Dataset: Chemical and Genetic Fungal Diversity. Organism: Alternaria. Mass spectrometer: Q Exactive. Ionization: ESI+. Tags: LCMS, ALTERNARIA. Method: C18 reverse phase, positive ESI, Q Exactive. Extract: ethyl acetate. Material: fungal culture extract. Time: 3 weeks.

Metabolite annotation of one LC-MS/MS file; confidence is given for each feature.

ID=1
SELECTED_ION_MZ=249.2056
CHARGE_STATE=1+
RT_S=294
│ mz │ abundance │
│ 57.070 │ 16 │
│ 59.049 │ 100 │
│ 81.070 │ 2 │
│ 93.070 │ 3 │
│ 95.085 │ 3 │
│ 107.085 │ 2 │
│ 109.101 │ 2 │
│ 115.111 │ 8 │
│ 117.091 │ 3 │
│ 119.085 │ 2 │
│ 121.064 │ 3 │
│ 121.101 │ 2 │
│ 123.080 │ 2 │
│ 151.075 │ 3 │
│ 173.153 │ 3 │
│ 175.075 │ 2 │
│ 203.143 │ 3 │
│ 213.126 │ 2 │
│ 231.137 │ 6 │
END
C13H29O4+; most likely C13H28O4 as [M+H]+. No structure assigned. Likely class: Organooxygen compounds. (p = 0.96).
Structure candidates for C13H28O4 [M+H]+, most likely first: 2-[2-(2-butoxypropoxy)propoxy]propan-1-ol, CCCCOC(C)COC(C)COC(C)CO 6%; 3-[3-(3-butoxypropoxy)propoxy]propan-1-ol, CCCCOCCCOCCCOCCCO 6%; none of these 88%
Peak assignments: m/z 115.111 C7H15O+ (C6H14O3 lost); m/z 59.049 C3H7O+ (C10H22O3 lost); m/z 57.070 C4H9+ (C9H20O4 lost)

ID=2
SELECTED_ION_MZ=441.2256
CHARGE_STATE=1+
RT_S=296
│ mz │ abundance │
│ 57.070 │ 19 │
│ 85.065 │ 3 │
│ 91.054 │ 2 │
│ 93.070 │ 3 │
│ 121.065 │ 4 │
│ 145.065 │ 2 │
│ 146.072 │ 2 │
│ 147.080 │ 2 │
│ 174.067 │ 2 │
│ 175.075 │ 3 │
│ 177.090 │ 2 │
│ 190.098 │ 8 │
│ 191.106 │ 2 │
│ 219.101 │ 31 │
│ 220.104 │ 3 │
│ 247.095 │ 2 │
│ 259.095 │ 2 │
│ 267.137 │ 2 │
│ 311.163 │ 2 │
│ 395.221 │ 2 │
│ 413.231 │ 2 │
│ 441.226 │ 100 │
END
Ion formula probably C26H33O6+. (p = 0.79).
Peak assignments: m/z 441.226 C26H33O6+ (precursor); m/z 413.231 C25H33O5+ (CO lost); m/z 395.221 C25H31O4+ (CH2O2 lost); m/z 311.163 C20H23O3+ (C6H10O3 lost); m/z 267.137 C18H19O2+ (C8H14O4 lost); m/z 259.095 C15H15O4+ (C11H18O2 lost); m/z 247.095 C14H15O4+ (C12H18O2 lost); m/z 219.101 C13H15O3+; m/z 191.106 C12H15O2+; m/z 190.098 C12H14O2+•; m/z 177.090 C11H13O2+; m/z 175.075 C11H11O2+; m/z 147.080 C10H11O+; m/z 145.065 C10H9O+; m/z 121.065 C8H9O+; m/z 93.070 C7H9+; m/z 91.054 C7H7+; m/z 85.065 C5H9O+; m/z 57.070 C4H9+

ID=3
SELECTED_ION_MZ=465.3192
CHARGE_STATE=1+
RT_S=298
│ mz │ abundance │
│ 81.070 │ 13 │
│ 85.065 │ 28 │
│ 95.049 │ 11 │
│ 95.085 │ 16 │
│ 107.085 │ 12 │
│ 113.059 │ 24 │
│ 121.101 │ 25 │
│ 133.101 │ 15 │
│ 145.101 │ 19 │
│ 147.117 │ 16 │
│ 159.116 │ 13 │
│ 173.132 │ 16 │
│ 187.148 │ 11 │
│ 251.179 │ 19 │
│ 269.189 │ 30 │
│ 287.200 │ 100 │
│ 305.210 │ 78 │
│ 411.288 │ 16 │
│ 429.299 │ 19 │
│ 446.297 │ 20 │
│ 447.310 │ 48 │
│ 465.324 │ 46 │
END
Ion formula C27H45O6+; adduct and structure open. Likely class: Steroids and steroid derivatives. (p = 1.00).
Peak assignments: m/z 465.324 C27H45O6+ (precursor); m/z 447.310 C27H43O5+ (H2O lost); m/z 429.299 C27H41O4+ (2 H2O lost); m/z 411.288 C27H39O3+ (3 H2O lost); m/z 305.210 C19H29O3+ (C8H16O3 lost); m/z 287.200 C19H27O2+ (C8H18O4 lost); m/z 251.179 C19H23+; m/z 187.148 C14H19+; m/z 173.132 C13H17+; m/z 159.116 C12H15+; m/z 147.117 C11H15+; m/z 145.101 C11H13+; m/z 133.101 C10H13+; m/z 121.101 C9H13+; m/z 113.059 C6H9O2+; m/z 107.085 C8H11+; m/z 95.085 C7H11+; m/z 95.049 C6H7O+; m/z 85.065 C5H9O+; m/z 81.070 C6H9+

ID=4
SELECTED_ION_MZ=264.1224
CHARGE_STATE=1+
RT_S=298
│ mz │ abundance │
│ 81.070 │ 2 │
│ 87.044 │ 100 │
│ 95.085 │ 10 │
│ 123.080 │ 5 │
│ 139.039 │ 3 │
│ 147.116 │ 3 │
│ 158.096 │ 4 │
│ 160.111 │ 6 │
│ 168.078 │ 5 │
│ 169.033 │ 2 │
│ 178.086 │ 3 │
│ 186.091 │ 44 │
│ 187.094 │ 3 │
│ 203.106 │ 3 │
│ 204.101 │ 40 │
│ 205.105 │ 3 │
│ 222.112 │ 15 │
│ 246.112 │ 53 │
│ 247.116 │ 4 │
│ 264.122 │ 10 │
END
C14H18NO4+; most likely C14H17NO4 as [M+H]+. No structure assigned. (p = 0.92).
Peak assignments: m/z 264.122 C14H18NO4+ (precursor); m/z 246.112 C14H16NO3+ (H2O lost); m/z 222.112 C12H16NO3+ (C2H2O lost); m/z 204.101 C12H14NO2+ (C2H4O2 lost); m/z 186.091 C12H12NO+ (C2H6O3 lost); m/z 160.111 C11H14N+ (C3H4O4 lost); m/z 123.080 C8H11O+ (C6H7NO3 lost); m/z 95.085 C7H11+ (C7H7NO4 lost); m/z 87.044 C4H7O2+ (C10H11NO2 lost)

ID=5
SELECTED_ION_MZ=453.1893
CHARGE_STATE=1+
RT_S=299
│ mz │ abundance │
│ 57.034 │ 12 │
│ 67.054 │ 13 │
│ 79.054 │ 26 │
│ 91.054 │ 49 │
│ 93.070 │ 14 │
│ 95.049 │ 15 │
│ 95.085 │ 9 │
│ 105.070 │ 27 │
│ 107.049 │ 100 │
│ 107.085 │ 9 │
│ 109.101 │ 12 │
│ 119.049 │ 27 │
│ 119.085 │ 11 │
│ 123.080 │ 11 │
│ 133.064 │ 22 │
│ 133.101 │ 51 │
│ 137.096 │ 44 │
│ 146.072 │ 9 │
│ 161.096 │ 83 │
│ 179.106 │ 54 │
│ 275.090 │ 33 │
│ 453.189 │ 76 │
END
Ion formula C26H29O7+; adduct and structure open. (p = 0.99).
Peak assignments: m/z 453.189 C26H29O7+ (precursor); m/z 275.090 C15H15O5+ (C11H14O2 lost); m/z 179.106 C11H15O2+; m/z 161.096 C11H13O+; m/z 137.096 C9H13O+; m/z 133.101 C10H13+; m/z 133.064 C9H9O+; m/z 123.080 C8H11O+; m/z 119.085 C9H11+; m/z 119.049 C8H7O+; m/z 109.101 C8H13+; m/z 107.085 C8H11+; m/z 107.049 C7H7O+; m/z 105.070 C8H9+; m/z 95.085 C7H11+; m/z 95.049 C6H7O+; m/z 93.070 C7H9+; m/z 91.054 C7H7+; m/z 79.054 C6H7+; m/z 67.054 C5H7+; m/z 57.034 C3H5O+

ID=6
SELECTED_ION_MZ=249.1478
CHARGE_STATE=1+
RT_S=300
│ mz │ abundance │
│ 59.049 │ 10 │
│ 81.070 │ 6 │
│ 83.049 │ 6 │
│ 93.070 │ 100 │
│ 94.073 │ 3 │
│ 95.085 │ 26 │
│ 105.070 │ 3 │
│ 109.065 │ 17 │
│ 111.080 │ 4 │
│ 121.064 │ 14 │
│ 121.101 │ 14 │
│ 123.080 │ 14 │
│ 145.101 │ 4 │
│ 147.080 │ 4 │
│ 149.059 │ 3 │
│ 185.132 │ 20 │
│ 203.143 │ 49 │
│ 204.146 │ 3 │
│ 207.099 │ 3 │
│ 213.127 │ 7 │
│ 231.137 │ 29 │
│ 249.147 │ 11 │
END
Ion formula C15H21O3+; adduct and structure open. Likely class: Prenol lipids. (p = 1.00).
Peak assignments: m/z 249.147 C15H21O3+ (precursor); m/z 231.137 C15H19O2+ (H2O lost); m/z 213.127 C15H17O+ (2 H2O lost); m/z 203.143 C14H19O+ (CH2O2 lost); m/z 185.132 C14H17+ (CH2O2 + H2O lost); m/z 123.080 C8H11O+ (C7H10O2 lost); m/z 121.101 C9H13+ (C6H8O3 lost); m/z 121.064 C8H9O+ (C7H12O2 lost); m/z 111.080 C7H11O+ (C8H10O2 lost); m/z 109.065 C7H9O+ (C8H12O2 lost); m/z 95.085 C7H11+ (C8H10O3 lost); m/z 93.070 C7H9+ (C8H12O3 lost); m/z 83.049 C5H7O+ (C10H14O2 lost); m/z 81.070 C6H9+ (C9H12O3 lost); m/z 59.049 C3H7O+ (C12H14O2 lost)

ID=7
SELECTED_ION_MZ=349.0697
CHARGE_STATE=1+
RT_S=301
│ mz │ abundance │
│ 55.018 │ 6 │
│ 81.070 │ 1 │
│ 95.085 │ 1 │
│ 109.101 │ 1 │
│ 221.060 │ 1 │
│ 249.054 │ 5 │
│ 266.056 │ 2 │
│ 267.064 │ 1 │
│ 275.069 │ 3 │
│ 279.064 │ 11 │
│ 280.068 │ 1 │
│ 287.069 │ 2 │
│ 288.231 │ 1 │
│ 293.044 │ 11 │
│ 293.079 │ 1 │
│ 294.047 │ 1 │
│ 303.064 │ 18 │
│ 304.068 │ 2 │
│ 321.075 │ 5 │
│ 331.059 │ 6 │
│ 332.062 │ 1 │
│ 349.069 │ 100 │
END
Ion formula C20H13O6+; adduct and structure open. (p = 1.00).
Peak assignments: m/z 349.069 C20H13O6+ (precursor); m/z 331.059 C20H11O5+ (H2O lost); m/z 321.075 C19H13O5+ (CO lost); m/z 303.064 C19H11O4+ (CH2O2 lost); m/z 293.044 C17H9O5+ (C3H4O lost); m/z 287.069 C19H11O3+ (CH2O3 lost); m/z 279.064 C17H11O4+ (C3H2O2 lost); m/z 275.069 C18H11O3+ (C2H2O3 lost); m/z 267.064 C16H11O4+ (C4H2O2 lost); m/z 266.056 C16H10O4+•; m/z 249.054 C16H9O3+ (C4H4O3 lost); m/z 221.060 C15H9O2+ (C5H4O4 lost); m/z 55.018 C3H3O+

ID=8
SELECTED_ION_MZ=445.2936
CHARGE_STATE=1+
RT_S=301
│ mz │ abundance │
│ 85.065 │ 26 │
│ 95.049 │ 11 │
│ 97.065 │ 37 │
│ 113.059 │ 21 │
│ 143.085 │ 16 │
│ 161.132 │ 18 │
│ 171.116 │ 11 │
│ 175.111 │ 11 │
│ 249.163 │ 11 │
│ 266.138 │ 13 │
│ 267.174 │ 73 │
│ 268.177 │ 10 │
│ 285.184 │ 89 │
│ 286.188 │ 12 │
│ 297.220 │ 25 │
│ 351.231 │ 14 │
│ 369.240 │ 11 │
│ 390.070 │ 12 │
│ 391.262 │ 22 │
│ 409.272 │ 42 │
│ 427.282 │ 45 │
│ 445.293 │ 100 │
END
Ion formula C27H41O5+; adduct and structure open. (p = 1.00).
Peak assignments: m/z 445.293 C27H41O5+ (precursor); m/z 427.282 C27H39O4+ (H2O lost); m/z 409.272 C27H37O3+ (2 H2O lost); m/z 391.262 C27H35O2+ (3 H2O lost); m/z 369.240 C24H33O3+ (C3H8O2 lost); m/z 351.231 C24H31O2+ (C3H10O3 lost); m/z 297.220 C21H29O+ (C6H12O4 lost); m/z 285.184 C19H25O2+ (C8H16O3 lost); m/z 267.174 C19H23O+ (C8H18O4 lost); m/z 175.111 C12H15O+; m/z 171.116 C13H15+; m/z 161.132 C12H17+; m/z 143.085 C11H11+; m/z 113.059 C6H9O2+; m/z 97.065 C6H9O+; m/z 95.049 C6H7O+; m/z 85.065 C5H9O+

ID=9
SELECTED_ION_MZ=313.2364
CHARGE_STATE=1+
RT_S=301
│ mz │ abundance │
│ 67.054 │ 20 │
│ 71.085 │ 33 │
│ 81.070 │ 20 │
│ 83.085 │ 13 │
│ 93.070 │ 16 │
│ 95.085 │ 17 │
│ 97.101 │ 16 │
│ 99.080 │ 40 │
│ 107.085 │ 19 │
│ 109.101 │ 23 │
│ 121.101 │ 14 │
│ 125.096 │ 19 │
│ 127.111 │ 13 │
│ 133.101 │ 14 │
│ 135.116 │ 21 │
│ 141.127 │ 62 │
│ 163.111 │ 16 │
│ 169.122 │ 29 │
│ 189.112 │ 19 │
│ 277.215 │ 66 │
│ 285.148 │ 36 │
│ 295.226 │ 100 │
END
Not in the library, but it fragments like FA 18:2;O offset by +15.9949 = +O. Ion C18H33O4+, neutral C18H32O4. Treat the relationship as a lead only.
Peak assignments: m/z 295.226 C18H31O3+ (H2O lost); m/z 277.215 C18H29O2+ (2 H2O lost); m/z 169.122 C10H17O2+ (C8H16O2 lost); m/z 163.111 C11H15O+ (C7H18O3 lost); m/z 135.116 C10H15+ (C8H18O4 lost); m/z 133.101 C10H13+ (C8H20O4 lost); m/z 127.111 C8H15O+ (C10H18O3 lost); m/z 125.096 C8H13O+ (C10H20O3 lost); m/z 121.101 C9H13+ (C9H20O4 lost); m/z 109.101 C8H13+; m/z 107.085 C8H11+; m/z 99.080 C6H11O+; m/z 97.101 C7H13+; m/z 95.085 C7H11+; m/z 93.070 C7H9+; m/z 83.085 C6H11+; m/z 81.070 C6H9+; m/z 71.085 C5H11+; m/z 67.054 C5H7+

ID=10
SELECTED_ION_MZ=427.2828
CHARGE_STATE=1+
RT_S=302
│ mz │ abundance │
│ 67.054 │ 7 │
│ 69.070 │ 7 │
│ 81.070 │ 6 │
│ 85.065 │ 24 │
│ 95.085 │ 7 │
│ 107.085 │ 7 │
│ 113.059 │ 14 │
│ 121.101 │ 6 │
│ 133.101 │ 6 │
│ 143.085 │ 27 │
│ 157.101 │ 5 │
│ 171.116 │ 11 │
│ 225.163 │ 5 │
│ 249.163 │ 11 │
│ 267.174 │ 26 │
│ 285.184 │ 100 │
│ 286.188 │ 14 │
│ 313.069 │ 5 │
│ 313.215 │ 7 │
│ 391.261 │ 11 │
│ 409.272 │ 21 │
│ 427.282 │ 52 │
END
Ion formula C27H39O4+; adduct and structure open. (p = 1.00).
Peak assignments: m/z 427.282 C27H39O4+ (precursor); m/z 409.272 C27H37O3+ (H2O lost); m/z 391.261 C27H35O2+ (2 H2O lost); m/z 313.215 C21H29O2+ (C6H10O2 lost); m/z 285.184 C19H25O2+ (C8H14O2 lost); m/z 267.174 C19H23O+ (C8H16O3 lost); m/z 249.163 C19H21+ (C8H18O4 lost); m/z 225.163 C17H21+; m/z 171.116 C13H15+; m/z 157.101 C12H13+; m/z 143.085 C11H11+; m/z 133.101 C10H13+; m/z 121.101 C9H13+; m/z 113.059 C6H9O2+; m/z 107.085 C8H11+; m/z 95.085 C7H11+; m/z 85.065 C5H9O+; m/z 81.070 C6H9+; m/z 69.070 C5H9+; m/z 67.054 C5H7+

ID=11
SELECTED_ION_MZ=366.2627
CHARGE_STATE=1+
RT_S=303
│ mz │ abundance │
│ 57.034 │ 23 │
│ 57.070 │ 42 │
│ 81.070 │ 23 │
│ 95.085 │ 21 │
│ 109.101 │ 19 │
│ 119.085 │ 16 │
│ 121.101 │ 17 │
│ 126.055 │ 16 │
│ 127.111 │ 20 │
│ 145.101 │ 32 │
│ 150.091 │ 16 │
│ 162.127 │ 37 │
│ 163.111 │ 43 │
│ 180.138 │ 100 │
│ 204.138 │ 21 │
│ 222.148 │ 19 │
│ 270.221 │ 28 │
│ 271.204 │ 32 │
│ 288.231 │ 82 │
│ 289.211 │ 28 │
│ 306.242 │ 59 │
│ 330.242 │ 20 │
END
Ion formula C21H36NO4+; adduct and structure open. (p = 0.97).
Peak assignments: m/z 330.242 C21H32NO2+ (2 H2O lost); m/z 306.242 C19H32NO2+ (C2H4O2 lost); m/z 288.231 C19H30NO+ (C2H6O3 lost); m/z 270.221 C19H28N+ (C2H8O4 lost); m/z 222.148 C13H20NO2+ (C8H16O2 lost); m/z 204.138 C13H18NO+ (C8H18O3 lost); m/z 180.138 C11H18NO+ (C10H18O3 lost); m/z 163.111 C11H15O+; m/z 162.127 C11H16N+; m/z 150.091 C9H12NO+; m/z 145.101 C11H13+; m/z 127.111 C8H15O+; m/z 126.055 C6H8NO2+; m/z 121.101 C9H13+; m/z 119.085 C9H11+; m/z 109.101 C8H13+; m/z 95.085 C7H11+; m/z 81.070 C6H9+; m/z 57.070 C4H9+; m/z 57.034 C3H5O+

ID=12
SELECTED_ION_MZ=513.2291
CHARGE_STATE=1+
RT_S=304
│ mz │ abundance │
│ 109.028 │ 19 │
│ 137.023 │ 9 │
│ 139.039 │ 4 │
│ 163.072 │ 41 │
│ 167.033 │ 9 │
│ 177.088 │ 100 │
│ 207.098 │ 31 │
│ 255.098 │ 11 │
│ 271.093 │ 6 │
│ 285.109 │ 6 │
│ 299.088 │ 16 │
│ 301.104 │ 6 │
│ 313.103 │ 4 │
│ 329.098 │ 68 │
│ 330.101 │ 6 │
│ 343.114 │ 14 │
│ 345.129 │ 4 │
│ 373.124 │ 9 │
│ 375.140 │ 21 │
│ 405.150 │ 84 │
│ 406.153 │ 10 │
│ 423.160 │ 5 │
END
Not annotated.

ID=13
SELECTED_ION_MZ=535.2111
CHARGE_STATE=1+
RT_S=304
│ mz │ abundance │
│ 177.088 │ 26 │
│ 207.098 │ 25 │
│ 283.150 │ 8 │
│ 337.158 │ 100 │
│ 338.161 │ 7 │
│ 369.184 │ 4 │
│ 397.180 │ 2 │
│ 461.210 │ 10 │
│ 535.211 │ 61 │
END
Unassigned.

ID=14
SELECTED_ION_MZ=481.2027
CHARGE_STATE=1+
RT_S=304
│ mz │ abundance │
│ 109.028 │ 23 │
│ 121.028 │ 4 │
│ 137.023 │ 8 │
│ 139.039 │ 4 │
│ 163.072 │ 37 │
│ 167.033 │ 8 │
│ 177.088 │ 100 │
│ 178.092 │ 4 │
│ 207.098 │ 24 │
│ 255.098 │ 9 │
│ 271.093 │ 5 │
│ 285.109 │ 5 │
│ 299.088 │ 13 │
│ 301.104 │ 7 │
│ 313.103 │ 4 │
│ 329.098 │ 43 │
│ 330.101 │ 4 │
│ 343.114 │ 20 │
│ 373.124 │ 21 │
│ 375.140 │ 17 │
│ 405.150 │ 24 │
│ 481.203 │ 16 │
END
No confident match or formula.

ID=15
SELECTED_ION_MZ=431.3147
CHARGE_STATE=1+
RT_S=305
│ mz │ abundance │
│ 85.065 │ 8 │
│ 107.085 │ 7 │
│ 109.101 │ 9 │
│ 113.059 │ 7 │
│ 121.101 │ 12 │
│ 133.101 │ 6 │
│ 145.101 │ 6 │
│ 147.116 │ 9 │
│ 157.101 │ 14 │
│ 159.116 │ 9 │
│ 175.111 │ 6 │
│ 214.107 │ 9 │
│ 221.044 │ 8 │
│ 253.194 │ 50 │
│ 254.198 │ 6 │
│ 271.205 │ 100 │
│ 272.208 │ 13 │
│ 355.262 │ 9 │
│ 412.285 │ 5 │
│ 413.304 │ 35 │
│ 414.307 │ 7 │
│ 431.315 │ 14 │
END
Ion formula C27H43O4+; adduct and structure open. Likely class: Steroids and steroid derivatives. (p = 1.00).
Peak assignments: m/z 431.315 C27H43O4+ (precursor); m/z 413.304 C27H41O3+ (H2O lost); m/z 355.262 C24H35O2+ (C3H8O2 lost); m/z 271.205 C19H27O+ (C8H16O3 lost); m/z 253.194 C19H25+ (C8H18O4 lost); m/z 175.111 C12H15O+; m/z 159.116 C12H15+; m/z 157.101 C12H13+; m/z 147.116 C11H15+; m/z 145.101 C11H13+; m/z 133.101 C10H13+; m/z 121.101 C9H13+; m/z 113.059 C6H9O2+; m/z 109.101 C8H13+; m/z 107.085 C8H11+; m/z 85.065 C5H9O+

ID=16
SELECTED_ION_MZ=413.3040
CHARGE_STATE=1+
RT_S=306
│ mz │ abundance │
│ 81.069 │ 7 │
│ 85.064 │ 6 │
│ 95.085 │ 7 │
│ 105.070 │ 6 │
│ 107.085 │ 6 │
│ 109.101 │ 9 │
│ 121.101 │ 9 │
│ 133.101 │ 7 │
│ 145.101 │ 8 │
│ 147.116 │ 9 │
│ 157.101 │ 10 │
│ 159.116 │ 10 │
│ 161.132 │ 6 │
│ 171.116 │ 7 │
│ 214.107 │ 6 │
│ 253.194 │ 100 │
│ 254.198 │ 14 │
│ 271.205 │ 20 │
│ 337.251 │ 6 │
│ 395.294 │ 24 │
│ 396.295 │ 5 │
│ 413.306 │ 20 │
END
Level 3: related to the [M+H-H2O]+ ion of diosgenin, CC1CCC2(OC1)OC1CC3C4CC=C5CC(O)CCC5(C)C4CCC3(C)C1C2C, with +O (+15.9949 Da). That gives C27H41O3+. The link is tentative. Co-elutes with 15, which gives this ion as a fragment: possibly formed in the source.
Peak assignments: m/z 413.306 C27H41O3+ (precursor); m/z 395.294 C27H39O2+ (H2O lost); m/z 271.205 C19H27O+ (C8H14O2 lost); m/z 253.194 C19H25+ (C8H16O3 lost); m/z 171.116 C13H15+; m/z 161.132 C12H17+; m/z 159.116 C12H15+; m/z 157.101 C12H13+; m/z 147.116 C11H15+; m/z 145.101 C11H13+; m/z 133.101 C10H13+; m/z 121.101 C9H13+; m/z 109.101 C8H13+; m/z 107.085 C8H11+; m/z 105.070 C8H9+; m/z 95.085 C7H11+; m/z 81.069 C6H9+

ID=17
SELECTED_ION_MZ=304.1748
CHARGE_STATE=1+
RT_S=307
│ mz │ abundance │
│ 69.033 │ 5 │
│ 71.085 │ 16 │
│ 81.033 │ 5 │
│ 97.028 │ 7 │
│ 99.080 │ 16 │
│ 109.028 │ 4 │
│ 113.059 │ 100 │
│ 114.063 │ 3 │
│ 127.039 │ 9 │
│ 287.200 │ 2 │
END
C14H26NO6+; most likely C14H22O6 as [M+NH4]+. No structure assigned. (p = 0.96).
Structure candidates for C14H22O6 [M+NH4]+, most likely first: C=C(C)C(=O)OCCOCCOCCOC(=O)C(=C)C 24%; none of these 76%
Peak assignments: m/z 127.039 C6H7O3+ (C8H19NO3 lost); m/z 113.059 C6H9O2+ (C8H17NO4 lost); m/z 99.080 C6H11O+; m/z 97.028 C5H5O2+; m/z 81.033 C5H5O+; m/z 71.085 C5H11+; m/z 69.033 C4H5O+

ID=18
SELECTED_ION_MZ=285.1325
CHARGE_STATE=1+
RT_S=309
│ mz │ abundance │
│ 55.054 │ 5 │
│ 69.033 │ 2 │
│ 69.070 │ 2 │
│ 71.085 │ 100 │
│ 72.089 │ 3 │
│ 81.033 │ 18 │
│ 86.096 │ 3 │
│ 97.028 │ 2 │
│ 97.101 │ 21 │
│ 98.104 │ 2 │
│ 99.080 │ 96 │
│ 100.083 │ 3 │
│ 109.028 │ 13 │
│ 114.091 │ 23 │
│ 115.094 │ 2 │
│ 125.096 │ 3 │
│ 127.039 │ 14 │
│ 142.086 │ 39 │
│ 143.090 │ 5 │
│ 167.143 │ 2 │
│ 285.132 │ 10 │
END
Ion formula C14H21O6+; adduct and structure open. Possibly formed in the source. (p = 0.91).
Peak assignments: m/z 285.132 C14H21O6+ (precursor); m/z 127.039 C6H7O3+ (C8H14O3 lost); m/z 109.028 C6H5O2+ (C8H16O4 lost); m/z 99.080 C6H11O+ (C8H10O5 lost); m/z 97.101 C7H13+ (C7H8O6 lost); m/z 81.033 C5H5O+; m/z 71.085 C5H11+; m/z 55.054 C4H7+

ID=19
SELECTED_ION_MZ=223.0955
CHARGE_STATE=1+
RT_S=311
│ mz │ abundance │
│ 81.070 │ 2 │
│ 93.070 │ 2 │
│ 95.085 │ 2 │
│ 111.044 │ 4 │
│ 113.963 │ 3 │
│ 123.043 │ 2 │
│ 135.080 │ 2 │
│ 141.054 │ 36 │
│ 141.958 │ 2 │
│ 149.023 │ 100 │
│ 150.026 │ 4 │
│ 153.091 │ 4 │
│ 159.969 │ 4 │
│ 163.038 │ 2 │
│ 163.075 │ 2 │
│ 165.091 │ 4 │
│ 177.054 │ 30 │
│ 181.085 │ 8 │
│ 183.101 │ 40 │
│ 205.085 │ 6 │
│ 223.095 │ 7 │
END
Ion formula C12H15O4+; adduct and structure open. (p = 1.00).
Peak assignments: m/z 223.095 C12H15O4+ (precursor); m/z 205.085 C12H13O3+ (H2O lost); m/z 181.085 C10H13O3+ (C2H2O lost); m/z 177.054 C10H9O3+ (C2H6O lost); m/z 165.091 C10H13O2+ (C2H2O2 lost); m/z 149.023 C8H5O3+ (C4H10O lost); m/z 141.054 C7H9O3+ (C5H6O lost)

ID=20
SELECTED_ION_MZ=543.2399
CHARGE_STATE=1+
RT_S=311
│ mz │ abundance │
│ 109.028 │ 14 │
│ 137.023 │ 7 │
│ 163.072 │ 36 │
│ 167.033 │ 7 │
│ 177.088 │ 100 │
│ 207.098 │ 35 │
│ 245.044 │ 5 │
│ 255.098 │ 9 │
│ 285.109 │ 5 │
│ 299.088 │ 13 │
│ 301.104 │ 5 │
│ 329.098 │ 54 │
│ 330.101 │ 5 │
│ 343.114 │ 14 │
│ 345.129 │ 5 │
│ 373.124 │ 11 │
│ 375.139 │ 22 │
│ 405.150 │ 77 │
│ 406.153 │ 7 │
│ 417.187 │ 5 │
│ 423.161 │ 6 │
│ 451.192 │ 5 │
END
Unassigned.
